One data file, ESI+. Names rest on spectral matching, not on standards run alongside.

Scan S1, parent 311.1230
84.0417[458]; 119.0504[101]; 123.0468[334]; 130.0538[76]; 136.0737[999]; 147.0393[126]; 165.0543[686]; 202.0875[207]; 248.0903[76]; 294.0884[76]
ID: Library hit: Glutamyltyrosine; C14H18N2O6; [M+H]+; NC(CCC(=O)NC(Cc1ccc(O)cc1)C(=O)O)C(=O)O. Observed at 377 s.
Peak assignments: 248.0903 C13H14NO4+ (loss of CH5NO2) | 202.0875 C12H12NO2+ | 165.0543 C9H9O3+ | 147.0393 C4H7N2O4+

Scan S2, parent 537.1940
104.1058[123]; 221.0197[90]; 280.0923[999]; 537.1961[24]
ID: Composition C16H40N2NaO12P2+; not identified further. Class: Glycerophospholipids. Observed at 372 s.
Peak assignments: 537.1961 precursor | 104.1058 C5H14NO+

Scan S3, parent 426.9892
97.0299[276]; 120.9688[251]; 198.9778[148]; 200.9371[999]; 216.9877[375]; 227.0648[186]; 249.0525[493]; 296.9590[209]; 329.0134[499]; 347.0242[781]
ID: Level 3: C9H14N2O12P2 | [M+Na]+ | Uridine 5'-diphosphate or isomer | O=c1ccn(C2OC(COP(=O)(O)OP(=O)(O)O)C(O)C2O)c(=O)[nH]1. Observed at 443 s.
Peak assignments: 347.0242 C9H13N2NaO9P+ (loss of HPO3) | 329.0134 C9H11N2NaO8P+ (loss of H3PO4) | 120.9688 C2H2O4P+

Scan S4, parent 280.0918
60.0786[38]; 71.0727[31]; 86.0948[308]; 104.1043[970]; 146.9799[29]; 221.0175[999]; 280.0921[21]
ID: C8H20NO6P, seen as [M+Na]+. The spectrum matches Glycero-3-phosphocholine, C[N+](C)(C)CCOP(=O)([O-])OCC(O)CO (MSI level 2). Observed at 376 s.
Peak assignments: 280.0921 precursor | 221.0175 C5H11NaO6P+ (loss of C3H9N)

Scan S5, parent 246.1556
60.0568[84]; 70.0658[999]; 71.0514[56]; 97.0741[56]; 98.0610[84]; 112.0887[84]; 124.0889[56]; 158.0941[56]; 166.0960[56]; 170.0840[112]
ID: Ion C9H20N5O3+, likely [M+H]+ of C9H19N5O3; structure open. Class: Carboxylic acids and derivatives. Observed at 415 s.
Peak assignments: 166.0960 C8H12N3O+ (loss of CH8N2O2) | 98.0610 C5H8NO+ | 70.0658 C4H8N+
Structure candidates for C9H19N5O3 [M+H]+, most likely first: Arginylalanine, CC(NC(=O)C(N)CCCNC(=N)N)C(=O)O, p=0.42 | alanylarginine, CC(N)C(=O)NC(CCCN=C(N)N)C(=O)O, p=0.05 | none of these, p=0.53

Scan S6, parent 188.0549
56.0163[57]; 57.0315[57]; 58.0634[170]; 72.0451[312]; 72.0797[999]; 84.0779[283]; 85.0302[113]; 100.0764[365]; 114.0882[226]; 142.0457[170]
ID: Composition C7H10NO5+; not identified further. Observed at 424 s.
Peak assignments: 100.0764 C5H10NO+ (loss of C2O4) | 72.0797 C4H10N+ | 72.0451 C3H6NO+

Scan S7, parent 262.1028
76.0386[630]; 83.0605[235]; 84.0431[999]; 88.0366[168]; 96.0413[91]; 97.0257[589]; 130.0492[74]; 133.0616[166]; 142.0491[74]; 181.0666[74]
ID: Ion C9H16N3O6+, likely [M+H]+ of C9H15N3O6; structure open. Observed at 439 s.
Peak assignments: 142.0491 C6H8NO3+ | 133.0616 C4H9N2O3+ | 130.0492 C5H8NO3+ | 84.0431 C4H6NO+ | 83.0605 C4H7N2+ | 76.0386 C2H6NO2+
Structure candidates for C9H15N3O6 [M+H]+, most likely first: NC(CCC(=O)NCC(=O)NCC(=O)O)C(=O)O, p=0.19 | none of these, p=0.81

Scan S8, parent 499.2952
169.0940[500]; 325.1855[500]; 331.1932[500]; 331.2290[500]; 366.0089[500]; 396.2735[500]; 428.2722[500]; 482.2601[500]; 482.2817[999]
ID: No confident match or formula. Observed at 426 s.

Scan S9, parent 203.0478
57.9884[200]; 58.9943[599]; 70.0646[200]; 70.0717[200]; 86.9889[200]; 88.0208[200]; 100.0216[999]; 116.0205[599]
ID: Composition C7H11N2O3S+; not identified further. Observed at 375 s.
Peak assignments: 100.0216 C4H6NS+ | 88.0208 C3H6NS+ | 86.9889 C3H3OS+ | 70.0646 C4H8N+ | 58.9943 C2H3S+

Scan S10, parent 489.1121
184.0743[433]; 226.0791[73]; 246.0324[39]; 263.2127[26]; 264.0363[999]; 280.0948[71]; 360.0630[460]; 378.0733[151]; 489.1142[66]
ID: [M]+ of Citicoline (C14H27N4O11P2); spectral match. C[N+](C)(C)CCOP(=O)(O)OP(=O)(O)OCC1OC(n2ccc(N)nc2=O)C(O)C1O. Class: Nucleosides, nucleotides, and analogues / Pyrimidine nucleotides. Observed at 443 s.

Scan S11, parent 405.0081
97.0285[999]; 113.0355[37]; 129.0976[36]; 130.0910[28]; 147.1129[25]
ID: Putatively Uridine 5'-diphosphate (C9H14N2O12P2, [M+H]+): O=c1ccn(C2OC(COP(=O)(O)OP(=O)(O)O)C(O)C2O)c(=O)[nH]1. Observed at 441 s.
Peak assignments: 97.0285 C5H5O2+

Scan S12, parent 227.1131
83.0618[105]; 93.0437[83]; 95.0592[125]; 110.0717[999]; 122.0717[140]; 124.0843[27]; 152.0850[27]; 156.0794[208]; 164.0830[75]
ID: Carnosine, C9H14N4O3, [M+H]+, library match (level 2). SMILES NCCC(O)=NC(Cc1cnc[nH]1)C(=O)O No standard was run, so an isomer is possible. Observed at 413 s.
Peak assignments: 122.0717 C6H8N3+ | 110.0717 C5H8N3+ histidine immonium | 95.0592 C5H7N2+ | 93.0437 C5H5N2+

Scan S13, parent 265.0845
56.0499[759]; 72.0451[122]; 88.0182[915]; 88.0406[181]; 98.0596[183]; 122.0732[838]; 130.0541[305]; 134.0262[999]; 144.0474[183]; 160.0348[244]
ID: Ion C9H17N2O5S+, likely [M+H]+ of C9H16N2O5S; structure open. Class: Carboxylic acids and derivatives. Observed at 395 s.
Peak assignments: 144.0474 C6H10NOS+ | 134.0262 C4H8NO2S+ | 98.0596 C5H8NO+ | 72.0451 C3H6NO+ | 56.0499 C3H6N+
Structure candidates for C9H16N2O5S [M+H]+, most likely first: N-Acetylcystathionine, CC(=O)NC(CSCCC(N)C(=O)O)C(=O)O, p=0.28 | none of these, p=0.72

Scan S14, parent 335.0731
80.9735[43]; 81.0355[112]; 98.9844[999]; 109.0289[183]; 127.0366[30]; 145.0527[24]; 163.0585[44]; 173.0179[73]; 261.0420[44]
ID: Ion C9H20O11P+, likely [M+H]+ of C9H19O11P; structure open. Class: Glycerophospholipids. Observed at 442 s.
Peak assignments: 163.0585 C6H11O5+ | 109.0289 C6H5O2+ | 98.9844 H4O4P+ | 80.9735 H2O3P+
Structure candidates for C9H19O11P [M+H]+, most likely first: Glycerylphosphoinositol, O=P(O)(OCC(O)CO)OC1C(O)C(O)C(O)C(O)C1O, p=0.39 | O=P(O)(OCC(O)CO)OC1OC(CO)C(O)C(O)C1O, p=0.04 | O=P(O)(OC(CO)CO)OC1C(O)C(O)C(O)C(O)C1O (in silico), p=0.03 | none of these, p=0.54

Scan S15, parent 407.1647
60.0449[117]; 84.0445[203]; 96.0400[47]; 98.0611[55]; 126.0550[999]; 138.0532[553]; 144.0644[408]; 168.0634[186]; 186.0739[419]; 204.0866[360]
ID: Composition C16H27N2O10+; not identified further. Class: Organooxygen compounds. Observed at 443 s.
Peak assignments: 204.0866 C8H14NO5+ | 144.0644 C6H10NO3+ | 126.0550 C6H8NO2+ | 98.0611 C5H8NO+ | 84.0445 C4H6NO+ | 60.0449 C2H6NO+

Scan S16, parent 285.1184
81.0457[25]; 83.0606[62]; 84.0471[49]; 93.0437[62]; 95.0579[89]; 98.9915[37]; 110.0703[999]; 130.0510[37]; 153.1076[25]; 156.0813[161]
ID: Ion C11H17N4O5+, likely [M+H]+ of C11H16N4O5; structure open. Class: Carboxylic acids and derivatives. Observed at 445 s.
Peak assignments: 110.0703 C5H8N3+ | 93.0437 C5H5N2+ | 83.0606 C4H7N2+
Structure candidates for C11H16N4O5 [M+H]+, most likely first: Glutamylhistidine, NC(CCC(=O)O)C(=O)NC(Cc1c[nH]cn1)C(=O)O, p=0.23 | none of these, p=0.77

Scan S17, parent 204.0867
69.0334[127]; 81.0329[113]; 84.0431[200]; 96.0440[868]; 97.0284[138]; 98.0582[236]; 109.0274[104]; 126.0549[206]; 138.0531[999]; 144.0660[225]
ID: Composition C8H14NO5+; not identified further. Class: Organooxygen compounds. Observed at 440 s.
Peak assignments: 144.0660 C6H10NO3+ (loss of C2H4O2) | 126.0549 C6H8NO2+ (loss of C2H6O3) | 109.0274 C6H5O2+ (loss of C2H9NO3) | 97.0284 C5H5O2+ | 96.0440 C5H6NO+ | 84.0431 C4H6NO+ | 81.0329 C5H5O+ | 69.0334 C4H5O+

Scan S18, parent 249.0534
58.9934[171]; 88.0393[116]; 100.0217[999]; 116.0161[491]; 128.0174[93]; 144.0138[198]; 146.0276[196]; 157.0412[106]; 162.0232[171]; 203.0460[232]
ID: Ion C8H13N2O5S+, likely [M+H]+ of C8H12N2O5S; structure open. Class: Carboxylic acids and derivatives. Observed at 373 s.
Peak assignments: 146.0276 C5H8NO2S+ | 128.0174 C5H6NOS+ | 116.0161 C4H6NOS+ | 100.0217 C4H6NS+ | 88.0393 C3H6NO2+
Structure candidates for C8H12N2O5S [M+H]+, most likely first: CC1(C(=O)O)NC(C(=O)NCC(=O)O)CS1 (in silico), p=0.17 | O=C(O)CNC(=O)C1CSCC(C(=O)O)N1 (in silico), p=0.03 | none of these, p=0.80

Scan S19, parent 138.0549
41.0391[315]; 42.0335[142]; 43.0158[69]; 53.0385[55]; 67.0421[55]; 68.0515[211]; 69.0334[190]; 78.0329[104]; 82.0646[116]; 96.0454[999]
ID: Composition C7H8NO2+; not identified further. Observed at 439 s.
Peak assignments: 96.0454 C5H6NO+ (loss of C2H2O) | 82.0646 C5H8N+ (loss of C2O2) | 78.0329 C5H4N+ (loss of C2H4O2) | 69.0334 C4H5O+ (loss of C3H3NO) | 53.0385 C4H5+ (loss of C3H3NO2) | 42.0335 C2H4N+ (loss of C5H4O2) | 41.0391 C3H5+ (loss of C4H3NO2)

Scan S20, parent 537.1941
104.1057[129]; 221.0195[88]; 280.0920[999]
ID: Composition C16H40N2NaO12P2+; not identified further. Class: Glycerophospholipids. Observed at 375 s.
Peak assignments: 104.1057 C5H14NO+

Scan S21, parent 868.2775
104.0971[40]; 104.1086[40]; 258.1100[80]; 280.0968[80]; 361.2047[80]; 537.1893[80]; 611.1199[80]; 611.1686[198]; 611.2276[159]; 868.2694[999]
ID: No confident match or formula. Observed at 377 s.

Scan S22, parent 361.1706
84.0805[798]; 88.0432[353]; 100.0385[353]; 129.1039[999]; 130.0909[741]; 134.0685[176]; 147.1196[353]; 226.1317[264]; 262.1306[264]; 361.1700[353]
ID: No confident match or formula. Observed at 426 s.

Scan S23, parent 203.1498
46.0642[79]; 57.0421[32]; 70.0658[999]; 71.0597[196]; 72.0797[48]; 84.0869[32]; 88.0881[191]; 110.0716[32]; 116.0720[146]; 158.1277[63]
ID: Ion C8H19N4O2+, likely [M+H]+ of C8H18N4O2; structure open. Class: Carboxylic acids and derivatives. Observed at 446 s.
Peak assignments: 158.1277 C7H16N3O+ (loss of CH3NO) | 72.0797 C4H10N+ | 71.0597 C3H7N2+ | 70.0658 C4H8N+ | 46.0642 C2H8N+

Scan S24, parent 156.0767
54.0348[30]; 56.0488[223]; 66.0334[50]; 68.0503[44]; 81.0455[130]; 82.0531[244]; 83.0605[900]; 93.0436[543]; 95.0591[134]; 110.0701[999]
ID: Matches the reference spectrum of histidine. Formula C6H9N3O2, ion [M+H]+, structure NC(Cc1cnc[nH]1)C(=O)O. Class: Organic acids and derivatives / Carboxylic acids and derivatives. Observed at 382 s.
Peak assignments: 110.0701 C5H8N3+ histidine immonium | 95.0591 C5H7N2+ (loss of CH3NO2) | 93.0436 C5H5N2+ (loss of CH5NO2) | 83.0605 C4H7N2+ (loss of C2H3NO2) | 81.0455 C4H5N2+ (loss of C2H5NO2) | 68.0503 C4H6N+ (loss of C2H4N2O2) | 66.0334 C4H4N+ (loss of C2H6N2O2) | 56.0488 C3H6N+ | 54.0348 C3H4N+

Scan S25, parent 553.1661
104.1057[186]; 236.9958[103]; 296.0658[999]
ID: Composition C16H40KN2O12P2+; not identified further. Another ion of the same compound would help confirm this. Observed at 376 s.
Peak assignments: 104.1057 C5H14NO+

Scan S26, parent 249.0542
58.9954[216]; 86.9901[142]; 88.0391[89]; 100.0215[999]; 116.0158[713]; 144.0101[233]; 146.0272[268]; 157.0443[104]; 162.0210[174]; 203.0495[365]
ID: Ion C8H13N2O5S+, likely [M+H]+ of C8H12N2O5S; structure open. Class: Carboxylic acids and derivatives. Observed at 377 s.
Peak assignments: 203.0495 C7H11N2O3S+ (loss of CH2O2) | 162.0210 C5H8NO3S+ (loss of C3H5NO2) | 146.0272 C5H8NO2S+ | 144.0101 C5H6NO2S+ | 116.0158 C4H6NOS+ | 100.0215 C4H6NS+ | 88.0391 C3H6NO2+ | 86.9901 C3H3OS+ | 58.9954 C2H3S+
Structure candidates for C8H12N2O5S [M+H]+, most likely first: CC1(C(=O)O)NC(C(=O)NCC(=O)O)CS1 (in silico), p=0.17 | O=C(O)CNC(=O)C1CSCC(C(=O)O)N1 (in silico), p=0.03 | none of these, p=0.80

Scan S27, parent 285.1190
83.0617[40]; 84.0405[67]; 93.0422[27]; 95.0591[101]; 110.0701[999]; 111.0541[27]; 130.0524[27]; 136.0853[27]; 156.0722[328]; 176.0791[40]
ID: Ion C11H17N4O5+, likely [M+H]+ of C11H16N4O5; structure open. Observed at 433 s.
Peak assignments: 110.0701 C5H8N3+ | 95.0591 C5H7N2+
Structure candidates for C11H16N4O5 [M+H]+, most likely first: Glutamylhistidine, NC(CCC(=O)O)C(=O)NC(Cc1c[nH]cn1)C(=O)O, p=0.23 | none of these, p=0.77

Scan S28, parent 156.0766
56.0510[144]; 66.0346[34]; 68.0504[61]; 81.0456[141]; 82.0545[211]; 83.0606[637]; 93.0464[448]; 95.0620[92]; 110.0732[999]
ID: Putatively histidine (C6H9N3O2, [M+H]+): c1(CC(N)C(=O)O)cnc[nH]1. Observed at 384 s.
Peak assignments: 83.0606 C4H7N2+ (loss of C2H3NO2) | 81.0456 C4H5N2+ (loss of C2H5NO2) | 68.0504 C4H6N+ (loss of C2H4N2O2)

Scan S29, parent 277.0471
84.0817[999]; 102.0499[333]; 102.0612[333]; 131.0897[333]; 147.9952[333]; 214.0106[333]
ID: Ion C7H14N2NaO6S+, likely [M+Na]+ of C7H14N2O6S; structure open. Class: Carboxylic acids and derivatives. Another ion of the same compound would help confirm this. Observed at 394 s.
Peak assignments: 84.0817 C5H10N+

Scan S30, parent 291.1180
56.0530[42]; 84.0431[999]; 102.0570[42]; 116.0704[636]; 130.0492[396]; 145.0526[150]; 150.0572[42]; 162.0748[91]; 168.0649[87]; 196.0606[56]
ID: Ion C11H19N2O7+, likely [M+H]+ of C11H18N2O7; structure open. Class: Carboxylic acids and derivatives. Observed at 375 s.
Peak assignments: 196.0606 C9H10NO4+ (loss of C2H9NO3) | 168.0649 C8H10NO3+ | 162.0748 C6H12NO4+ | 130.0492 C5H8NO3+ | 116.0704 C5H10NO2+ | 84.0431 C4H6NO+
Structure candidates for C11H18N2O7 [M+H]+, most likely first: COC(=O)CCC(NC(=O)CCC(N)C(=O)O)C(=O)O (in silico), p=0.21 | COC(=O)C(N)CCC(=O)NC(CCC(=O)O)C(=O)O, p=0.03 | none of these, p=0.76

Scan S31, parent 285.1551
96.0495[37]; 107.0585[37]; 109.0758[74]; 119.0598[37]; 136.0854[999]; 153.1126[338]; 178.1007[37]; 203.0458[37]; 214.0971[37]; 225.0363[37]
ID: Composition C12H21N4O4+; not identified further. Another ion of the same compound would help confirm this. Observed at 380 s.
Peak assignments: 153.1126 C7H13N4+ | 136.0854 C7H10N3+ | 109.0758 C6H9N2+

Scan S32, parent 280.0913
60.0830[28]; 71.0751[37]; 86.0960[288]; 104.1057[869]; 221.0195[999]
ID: Neutral formula C8H20NO6P ([M+Na]+); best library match Glycero-3-phosphocholine, SMILES C[N+](C)(C)CCOP(=O)([O-])OCC(O)CO. Compound class: Lipids and lipid-like molecules > Glycerophospholipids. Observed at 373 s.
Peak assignments: 221.0195 C5H11NaO6P+ (loss of C3H9N) | 104.1057 C5H14NO+ choline | 86.0960 C5H12N+

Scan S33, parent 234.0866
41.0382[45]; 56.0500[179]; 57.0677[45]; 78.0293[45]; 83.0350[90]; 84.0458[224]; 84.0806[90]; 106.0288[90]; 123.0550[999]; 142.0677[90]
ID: Formula only (level 4): C11H11N3O3, [M+H]+. Observed at 445 s.
Peak assignments: 123.0550 C6H7N2O+ | 106.0288 C6H4NO+ | 56.0500 C3H6N+ | 41.0382 C3H5+

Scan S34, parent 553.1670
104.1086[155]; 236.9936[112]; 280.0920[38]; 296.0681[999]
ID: Composition C16H40KN2O12P2+; not identified further. Another ion of the same compound would help confirm this. Observed at 375 s.

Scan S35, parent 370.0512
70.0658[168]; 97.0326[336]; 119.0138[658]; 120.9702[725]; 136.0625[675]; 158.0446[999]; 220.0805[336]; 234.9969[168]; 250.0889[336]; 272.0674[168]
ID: [M+Na]+ of C10H14N5O7P. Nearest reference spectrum adenosine 5'-monophosphate, Nc1ncnc2c1ncn2C1OC(COP(=O)(O)O)C(O)C1O; the fit is partial, so an isomer is as likely. Belongs to Purine nucleotides. Observed at 447 s.
Peak assignments: 250.0889 C8H13N5NaO3+

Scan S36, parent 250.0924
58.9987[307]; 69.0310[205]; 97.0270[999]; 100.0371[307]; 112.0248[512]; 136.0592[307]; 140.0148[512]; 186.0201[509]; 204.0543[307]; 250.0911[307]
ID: Composition C10H12N5O3+; not identified further. Possibly formed in the source. Observed at 446 s.

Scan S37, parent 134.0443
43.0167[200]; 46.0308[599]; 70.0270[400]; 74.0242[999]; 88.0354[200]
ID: C4H7NO4, seen as [M+H]+. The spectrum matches Aspartic acid, NC(CC(=O)O)C(=O)O (MSI level 2). A positional isomer or stereoisomer could give the same spectrum. Class: Organic acids and derivatives / Carboxylic acids and derivatives. Observed at 401 s.
Peak assignments: 74.0242 C2H4NO2+ (loss of C2H4O2) | 43.0167 C2H3O+ (loss of C2H5NO3)

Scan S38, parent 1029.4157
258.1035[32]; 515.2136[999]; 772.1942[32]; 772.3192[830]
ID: No confident match or formula. Observed at 374 s.

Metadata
Species: Homo sapiens
Mass spectrometer: ABI Sciex 6600 TripleTOF
Material: Cultured cells
Genotype: wild type
Strain: PLC/PRF/5 (PLC) hepatocellular carcinoma cell line
Sample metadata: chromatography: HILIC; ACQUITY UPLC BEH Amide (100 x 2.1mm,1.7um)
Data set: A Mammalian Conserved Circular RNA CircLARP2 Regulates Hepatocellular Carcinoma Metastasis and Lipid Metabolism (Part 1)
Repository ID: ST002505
